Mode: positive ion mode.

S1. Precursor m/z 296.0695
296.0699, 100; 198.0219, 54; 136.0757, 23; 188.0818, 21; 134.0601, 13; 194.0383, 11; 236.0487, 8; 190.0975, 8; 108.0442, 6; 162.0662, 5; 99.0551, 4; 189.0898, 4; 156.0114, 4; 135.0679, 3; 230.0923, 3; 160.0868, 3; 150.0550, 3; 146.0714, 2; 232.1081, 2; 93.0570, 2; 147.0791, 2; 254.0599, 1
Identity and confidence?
Putatively Acetyl-sulfamethoxazole (C12H13N3O4S, [M+H]+): CC(=O)Nc1ccc(S(=O)(=O)Nc2cc(C)on2)cc1. (Benzene and substituted derivatives). Eluted at 136 s.
Peaks: 99.0551 = C4H7N2O+ (piece *Nc1cc(C)on1) | 108.0442 = C6H6NO+ | 134.0601 = C8H8NO+ (piece *c1ccc(NC(C)=O)cc1) | 136.0757 = C8H10NO+ (piece *c1ccc(NC(C)=O)cc1) | 146.0714 = C8H8N3+ | 150.0550 = C8H8NO2+ | 156.0114 = C6H6NO2S+ | 160.0868 = C9H10N3+ | 162.0662 = C8H8N3O+ | 188.0818 = C10H10N3O+ | 190.0975 = C10H12N3O+ | 194.0383 = C8H8N3OS+ | 198.0219 = C8H8NO3S+ (piece *S(=O)(=O)c1ccc(NC(C)=O)cc1) | 230.0923 = C12H12N3O2+ (H2O2S lost) | 232.1081 = C12H14N3O2+ (O2S lost) | 236.0487 = C10H10N3O2S+ (C2H4O2 lost) | 254.0599 = C10H12N3O3S+ (C2H2O lost) | 296.0699 = C12H14N3O4S+ precursor

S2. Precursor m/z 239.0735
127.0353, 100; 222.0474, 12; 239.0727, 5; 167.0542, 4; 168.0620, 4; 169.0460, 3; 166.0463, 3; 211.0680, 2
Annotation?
[M+H]+, C10H8F2N4O, NC(=O)c1cn(Cc2c(F)cccc2F)nn1, Rufinamide [level 2]. Belongs to Carboxylic acids and derivatives. Eluted at 138 s.
Peaks: 127.0353 = C7H5F2+ (piece *Cc1c(F)cccc1F) | 166.0463 = C9H6F2N+ (CH3N3O lost) | 168.0620 = C9H8F2N+ (CHN3O lost) | 222.0474 = C10H6F2N3O+ (NH3 lost) | 239.0727 = C10H9F2N4O+ precursor

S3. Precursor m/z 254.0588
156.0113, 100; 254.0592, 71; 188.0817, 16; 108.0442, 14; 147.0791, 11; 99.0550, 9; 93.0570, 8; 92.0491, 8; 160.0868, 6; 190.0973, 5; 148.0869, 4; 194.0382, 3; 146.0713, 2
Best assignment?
Ion C10H12N3O3S+, likely [M+H]+ of C10H11N3O3S; structure open. Class: Benzene and substituted derivatives. (p = 1.00). Eluted at 146 s.
Peaks: 92.0491 = C6H6N+ | 99.0550 = C4H7N2O+ | 108.0442 = C6H6NO+ | 147.0791 = C8H9N3+• | 156.0113 = C6H6NO2S+ (C4H6N2O lost) | 160.0868 = C9H10N3+ (CH2O3S lost) | 188.0817 = C10H10N3O+ (H2O2S lost) | 190.0973 = C10H12N3O+ (O2S lost) | 254.0592 = C10H12N3O3S+ precursor

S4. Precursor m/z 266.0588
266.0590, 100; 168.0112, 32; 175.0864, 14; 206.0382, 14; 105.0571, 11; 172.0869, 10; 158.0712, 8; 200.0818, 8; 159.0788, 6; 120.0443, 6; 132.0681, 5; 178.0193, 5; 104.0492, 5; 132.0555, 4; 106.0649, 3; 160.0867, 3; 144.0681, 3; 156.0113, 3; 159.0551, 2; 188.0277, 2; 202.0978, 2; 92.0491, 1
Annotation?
Ion C11H12N3O3S+, likely [M+H]+ of C11H11N3O3S; structure open. (p = 0.94). Eluted at 146 s.
Candidates for C11H11N3O3S [M+H]+, with the chance of each: 0.18 C=Nc1ccc(S(=O)(=O)Nc2cc(C)on2)cc1 (in silico) | 0.82 something else
Peaks: 92.0491 = C6H6N+ | 104.0492 = C7H6N+ | 105.0571 = C7H7N+• | 106.0649 = C7H8N+ | 120.0443 = C7H6NO+ | 132.0555 = C7H6N3+ | 132.0681 = C8H8N2+• | 156.0113 = C6H6NO2S+ | 158.0712 = C9H8N3+ | 159.0551 = C9H7N2O+ | 159.0788 = C9H9N3+• | 160.0867 = C9H10N3+ | 168.0112 = C7H6NO2S+ (C4H6N2O lost) | 172.0869 = C10H10N3+ (CH2O3S lost) | 175.0864 = C10H11N2O+ (CHNO2S lost) | 178.0193 = C8H6N2OS+• | 188.0277 = C9H6N3S+ (C2H6O3 lost) | 200.0818 = C11H10N3O+ (H2O2S lost) | 202.0978 = C11H12N3O+ (O2S lost) | 206.0382 = C9H8N3OS+ (C2H4O2 lost) | 266.0590 = C11H12N3O3S+ precursor

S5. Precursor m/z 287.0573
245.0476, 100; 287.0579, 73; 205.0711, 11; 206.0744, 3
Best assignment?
Ion formula C15H12ClN2O2+; adduct and structure open. Class: Benzodiazepines. (p = 0.92). Eluted at 170 s.
Peaks: 245.0476 = C13H10ClN2O+ (C2H2O lost) | 287.0579 = C15H12ClN2O2+ precursor

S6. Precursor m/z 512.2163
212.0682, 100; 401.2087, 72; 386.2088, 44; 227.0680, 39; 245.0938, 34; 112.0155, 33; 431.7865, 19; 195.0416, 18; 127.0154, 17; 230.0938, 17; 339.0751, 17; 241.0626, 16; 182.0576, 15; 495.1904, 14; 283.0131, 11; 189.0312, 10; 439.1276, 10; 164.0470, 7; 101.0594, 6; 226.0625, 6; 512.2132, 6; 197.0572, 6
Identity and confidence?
Level 4: C21H40NO9P2+. Eluted at 242 s.
Peaks: 101.0594 = C5H9O2+ | 127.0154 = C2H8O4P+ | 164.0470 = C5H11NO3P+ | 182.0576 = C5H13NO4P+ | 189.0312 = C7H10O4P+ | 195.0416 = C6H12O5P+ | 197.0572 = C6H14O5P+ | 212.0682 = C6H15NO5P+ | 226.0625 = C10H13NO3P+ | 227.0680 = C7H16O6P+ | 230.0938 = C10H17NO3P+ | 241.0626 = C11H14O4P+ | 245.0938 = C11H18O4P+ | 283.0131 = C8H13O7P2+ | 339.0751 = C12H21O7P2+ | 386.2088 = C19H33NO5P+ | 401.2087 = C20H34O6P+ | 439.1276 = C17H29O9P2+ (C4H11N lost) | 495.1904 = C21H37O9P2+ (NH3 lost) | 512.2132 = C21H40NO9P2+ precursor

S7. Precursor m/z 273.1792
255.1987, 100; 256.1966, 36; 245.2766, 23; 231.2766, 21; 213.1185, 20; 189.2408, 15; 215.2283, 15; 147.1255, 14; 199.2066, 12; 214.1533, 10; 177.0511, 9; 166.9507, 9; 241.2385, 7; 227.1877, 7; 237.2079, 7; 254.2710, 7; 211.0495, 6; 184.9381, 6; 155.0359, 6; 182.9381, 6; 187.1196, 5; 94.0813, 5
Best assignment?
No annotation. Eluted at 424 s.

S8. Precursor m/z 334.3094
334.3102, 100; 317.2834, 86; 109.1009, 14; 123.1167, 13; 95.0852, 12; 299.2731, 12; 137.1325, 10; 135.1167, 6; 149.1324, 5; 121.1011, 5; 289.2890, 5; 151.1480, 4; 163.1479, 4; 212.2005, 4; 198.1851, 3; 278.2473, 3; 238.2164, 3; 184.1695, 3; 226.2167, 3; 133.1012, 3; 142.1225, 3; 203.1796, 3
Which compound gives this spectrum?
Ion formula C22H40NO+; adduct and structure open. (p = 1.00). Eluted at 634 s.
Peaks: 95.0852 = C7H11+ | 109.1009 = C8H13+ | 121.1011 = C9H13+ | 123.1167 = C9H15+ | 135.1167 = C10H15+ | 137.1325 = C10H17+ | 149.1324 = C11H17+ | 151.1480 = C11H19+ | 163.1479 = C12H19+ | 212.2005 = C13H26NO+ | 289.2890 = C21H37+ (CH3NO lost) | 299.2731 = C22H35+ (H2O + NH3 lost) | 317.2834 = C22H37O+ (NH3 lost) | 334.3102 = C22H40NO+ precursor

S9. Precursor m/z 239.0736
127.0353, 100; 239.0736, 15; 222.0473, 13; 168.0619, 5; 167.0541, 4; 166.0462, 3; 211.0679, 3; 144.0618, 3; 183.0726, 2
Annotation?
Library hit: Rufinamide; C10H8F2N4O; [M+H]+; c1(F)cccc(F)c1Cn1cc(C(N)=O)nn1. Compound class: Organic acids and derivatives > Carboxylic acids and derivatives. Eluted at 735 s.
Peaks: 127.0353 = C7H5F2+ (piece *Cc1c(F)cccc1F) | 144.0618 = C7H8F2N+ (C3HN3O lost) | 166.0462 = C9H6F2N+ (CH3N3O lost) | 168.0619 = C9H8F2N+ (CHN3O lost) | 183.0726 = C9H9F2N2+ (CN2O lost) | 222.0473 = C10H6F2N3O+ (NH3 lost) | 239.0736 = C10H9F2N4O+ precursor

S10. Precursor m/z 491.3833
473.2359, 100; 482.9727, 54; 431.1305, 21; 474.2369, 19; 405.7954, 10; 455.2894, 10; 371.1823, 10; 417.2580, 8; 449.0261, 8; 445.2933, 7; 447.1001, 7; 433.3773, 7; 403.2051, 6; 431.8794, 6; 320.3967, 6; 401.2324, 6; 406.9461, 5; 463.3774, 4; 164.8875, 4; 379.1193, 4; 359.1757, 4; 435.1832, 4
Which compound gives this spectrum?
Unknown. Eluted at 891 s.

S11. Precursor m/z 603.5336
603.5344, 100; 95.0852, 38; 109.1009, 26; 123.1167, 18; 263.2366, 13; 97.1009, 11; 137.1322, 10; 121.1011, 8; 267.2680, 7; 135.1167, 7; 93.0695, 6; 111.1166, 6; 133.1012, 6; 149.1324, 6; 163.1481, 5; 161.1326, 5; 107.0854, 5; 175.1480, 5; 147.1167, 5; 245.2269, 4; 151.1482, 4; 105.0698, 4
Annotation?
Ion C39H71O4+, likely [M+H-H2O]+ of C39H72O5; structure open. Class: Glycerolipids. (p = 0.92). Eluted at 1034 s.
Peaks: 93.0695 = C7H9+ | 95.0852 = C7H11+ | 97.1009 = C7H13+ | 105.0698 = C8H9+ | 107.0854 = C8H11+ | 109.1009 = C8H13+ | 111.1166 = C8H15+ | 121.1011 = C9H13+ | 123.1167 = C9H15+ | 133.1012 = C10H13+ | 135.1167 = C10H15+ | 137.1322 = C10H17+ | 147.1167 = C11H15+ | 149.1324 = C11H17+ | 151.1482 = C11H19+ | 161.1326 = C12H17+ | 163.1481 = C12H19+ | 175.1480 = C13H19+ | 245.2269 = C18H29+ | 263.2366 = C18H31O+ | 267.2680 = C18H35O+ | 603.5344 = C39H71O4+ precursor

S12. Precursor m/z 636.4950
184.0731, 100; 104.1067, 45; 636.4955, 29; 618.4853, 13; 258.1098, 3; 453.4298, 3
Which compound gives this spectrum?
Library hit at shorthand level: LPC 26:0 | C34H70NO7P | [M+H]+. (lysophosphatidylcholine). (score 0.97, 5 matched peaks). Eluted at 1096 s.
Peaks: 104.1067 = C5H14NO+ | 184.0731 = C5H15NO4P+ | 453.4298 = C29H57O3+ | 636.4955 = C34H71NO7P+ precursor

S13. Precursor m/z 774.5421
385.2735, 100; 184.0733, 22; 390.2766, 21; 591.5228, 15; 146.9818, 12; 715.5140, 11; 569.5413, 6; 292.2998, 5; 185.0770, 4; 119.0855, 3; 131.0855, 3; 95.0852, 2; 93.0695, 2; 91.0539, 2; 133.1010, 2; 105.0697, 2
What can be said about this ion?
Ion formula C45H77NO7P+; adduct and structure open. Class: Glycerophospholipids. (p = 1.00). Eluted at 1183 s.
Peaks: 184.0733 = C5H15NO4P+ | 292.2998 = C20H38N+ | 385.2735 = C25H37O3+ | 390.2766 = C20H41NO4P+ | 591.5228 = C37H69NO4+•

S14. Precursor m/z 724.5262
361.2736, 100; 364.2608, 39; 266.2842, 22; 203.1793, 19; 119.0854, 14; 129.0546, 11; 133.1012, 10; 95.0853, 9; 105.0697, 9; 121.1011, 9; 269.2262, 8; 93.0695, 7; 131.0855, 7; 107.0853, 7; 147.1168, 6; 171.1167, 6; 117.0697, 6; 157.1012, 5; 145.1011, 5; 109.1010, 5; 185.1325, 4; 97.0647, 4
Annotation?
Ion formula C41H75NO7P+; adduct and structure open. Class: Glycerophospholipids. (p = 1.00). Eluted at 1208 s.
Peaks: 93.0695 = C7H9+ | 95.0853 = C7H11+ | 105.0697 = C8H9+ | 107.0853 = C8H11+ | 109.1010 = C8H13+ | 117.0697 = C9H9+ | 119.0854 = C9H11+ | 121.1011 = C9H13+ | 129.0546 = C6H9O3+ | 131.0855 = C10H11+ | 133.1012 = C10H13+ | 145.1011 = C11H13+ | 147.1168 = C11H15+ | 157.1012 = C12H13+ | 171.1167 = C13H15+ | 185.1325 = C14H17+ | 203.1793 = C15H23+ | 266.2842 = C18H36N+ | 269.2262 = C20H29+ | 361.2736 = C23H37O3+ | 364.2608 = C18H39NO4P+

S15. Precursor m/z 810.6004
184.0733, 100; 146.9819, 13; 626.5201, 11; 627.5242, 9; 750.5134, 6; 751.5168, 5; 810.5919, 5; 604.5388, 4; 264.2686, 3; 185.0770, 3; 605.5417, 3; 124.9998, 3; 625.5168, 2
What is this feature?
Ion C46H85NO8P+, likely [M+H]+ of C46H84NO8P; structure open. Class: Glycerophospholipids. (p = 0.99). Eluted at 1255 s.
Peaks: 184.0733 = C5H15NO4P+ | 810.5919 = C46H85NO8P+ precursor

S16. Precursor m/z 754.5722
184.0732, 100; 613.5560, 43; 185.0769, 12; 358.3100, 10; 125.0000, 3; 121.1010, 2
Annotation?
The ion is best explained as C43H81NO7P+. Eluted at 1299 s.
Peaks: 184.0732 = C5H15NO4P+ | 358.3100 = C24H40NO+ | 613.5560 = C41H73O3+

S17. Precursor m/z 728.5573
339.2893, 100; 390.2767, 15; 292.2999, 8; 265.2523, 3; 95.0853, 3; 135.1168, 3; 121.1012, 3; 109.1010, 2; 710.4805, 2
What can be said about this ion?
Ion C41H79NO7P+, likely [M+H]+ of C41H78NO7P; structure open. Class: Glycerophospholipids. (p = 0.94). Eluted at 1312 s.
Peaks: 292.2999 = C20H38N+ | 339.2893 = C21H39O3+ | 390.2767 = C20H41NO4P+

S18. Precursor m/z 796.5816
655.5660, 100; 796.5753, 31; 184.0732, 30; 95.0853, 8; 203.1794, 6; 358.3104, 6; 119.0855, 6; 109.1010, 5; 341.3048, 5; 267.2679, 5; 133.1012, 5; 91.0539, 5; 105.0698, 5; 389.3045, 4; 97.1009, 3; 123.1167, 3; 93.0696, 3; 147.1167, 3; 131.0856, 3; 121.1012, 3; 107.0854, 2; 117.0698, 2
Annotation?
Ion formula C45H83NO8P+; adduct and structure open. Class: Glycerophospholipids. (p = 0.99). Eluted at 1324 s.
Peaks: 91.0539 = C7H7+ | 95.0853 = C7H11+ | 105.0698 = C8H9+ | 109.1010 = C8H13+ | 119.0855 = C9H11+ | 133.1012 = C10H13+ | 184.0732 = C5H15NO4P+ | 203.1794 = C15H23+ | 267.2679 = C18H35O+ | 341.3048 = C21H41O3+ | 358.3104 = C24H40NO+ | 655.5660 = C43H75O4+ | 796.5753 = C45H83NO8P+ precursor

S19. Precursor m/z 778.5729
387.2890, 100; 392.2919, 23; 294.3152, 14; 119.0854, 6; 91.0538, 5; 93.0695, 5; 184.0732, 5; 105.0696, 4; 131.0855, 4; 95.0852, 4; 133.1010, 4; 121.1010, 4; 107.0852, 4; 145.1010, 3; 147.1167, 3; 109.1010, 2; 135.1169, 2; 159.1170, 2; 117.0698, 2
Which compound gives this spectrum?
Ion formula C45H81NO7P+; adduct and structure open. Class: Glycerophospholipids. (p = 1.00). Eluted at 1343 s.
Peaks: 91.0538 = C7H7+ | 93.0695 = C7H9+ | 95.0852 = C7H11+ | 105.0696 = C8H9+ | 119.0854 = C9H11+ | 121.1010 = C9H13+ | 131.0855 = C10H11+ | 133.1010 = C10H13+ | 184.0732 = C5H15NO4P+ | 294.3152 = C20H40N+ | 387.2890 = C25H39O3+ | 392.2919 = C20H43NO4P+

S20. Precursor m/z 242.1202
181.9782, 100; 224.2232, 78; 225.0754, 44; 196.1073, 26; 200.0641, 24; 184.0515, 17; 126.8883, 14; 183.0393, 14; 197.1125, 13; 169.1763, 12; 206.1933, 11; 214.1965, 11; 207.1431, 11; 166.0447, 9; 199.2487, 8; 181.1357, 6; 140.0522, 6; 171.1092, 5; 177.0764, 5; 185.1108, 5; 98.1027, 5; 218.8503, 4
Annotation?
No confident match or formula. Eluted at 1481 s.

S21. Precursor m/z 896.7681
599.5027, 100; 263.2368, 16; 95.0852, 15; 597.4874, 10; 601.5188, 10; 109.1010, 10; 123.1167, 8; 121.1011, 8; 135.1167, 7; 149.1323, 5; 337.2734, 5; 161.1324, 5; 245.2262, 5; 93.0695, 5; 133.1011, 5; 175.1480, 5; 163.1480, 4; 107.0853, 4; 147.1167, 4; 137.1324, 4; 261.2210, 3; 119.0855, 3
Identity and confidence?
triacylglycerol; TG 54:6; C57H98O6; [M+NH4]+. Eluted at 1606 s.
Peaks: 93.0695 = C7H9+ | 95.0852 = C7H11+ | 107.0853 = C8H11+ | 109.1010 = C8H13+ | 121.1011 = C9H13+ | 123.1167 = C9H15+ | 133.1011 = C10H13+ | 135.1167 = C10H15+ | 137.1324 = C10H17+ | 147.1167 = C11H15+ | 149.1323 = C11H17+ | 161.1324 = C12H17+ | 163.1480 = C12H19+ | 175.1480 = C13H19+ | 245.2262 = C18H29+ | 263.2368 = C18H31O+ | 337.2734 = C21H37O3+ | 597.4874 = C39H65O4+ | 599.5027 = C39H67O4+ | 601.5188 = C39H69O4+

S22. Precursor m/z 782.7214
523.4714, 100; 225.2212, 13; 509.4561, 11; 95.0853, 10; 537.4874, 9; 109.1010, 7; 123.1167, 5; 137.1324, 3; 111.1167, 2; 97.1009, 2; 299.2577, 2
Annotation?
triacylglycerol; TG 45:0; C48H92O6; [M+NH4]+. Eluted at 1640 s.
Peaks: 95.0853 = C7H11+ | 109.1010 = C8H13+ | 123.1167 = C9H15+ | 225.2212 = C15H29O+ | 509.4561 = C32H61O4+ | 523.4714 = C33H63O4+ | 537.4874 = C34H65O4+

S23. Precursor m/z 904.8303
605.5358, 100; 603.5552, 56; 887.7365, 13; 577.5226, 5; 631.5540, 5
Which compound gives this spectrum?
Ion formula C57H110NO6+; adduct and structure open. Class: Glycerolipids. (p = 1.00). Eluted at 1715 s.
Peaks: 603.5552 = C36H75O6+ | 605.5358 = C38H71NO4+•

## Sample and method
Source: Homo sapiens
Instrument: LTQ Velos ETD
Method: lipidomics LC-MS/MS positive mode
Material: cerebrospinal fluid
Clinical group: undiagnosed disease patient or family member
Dataset: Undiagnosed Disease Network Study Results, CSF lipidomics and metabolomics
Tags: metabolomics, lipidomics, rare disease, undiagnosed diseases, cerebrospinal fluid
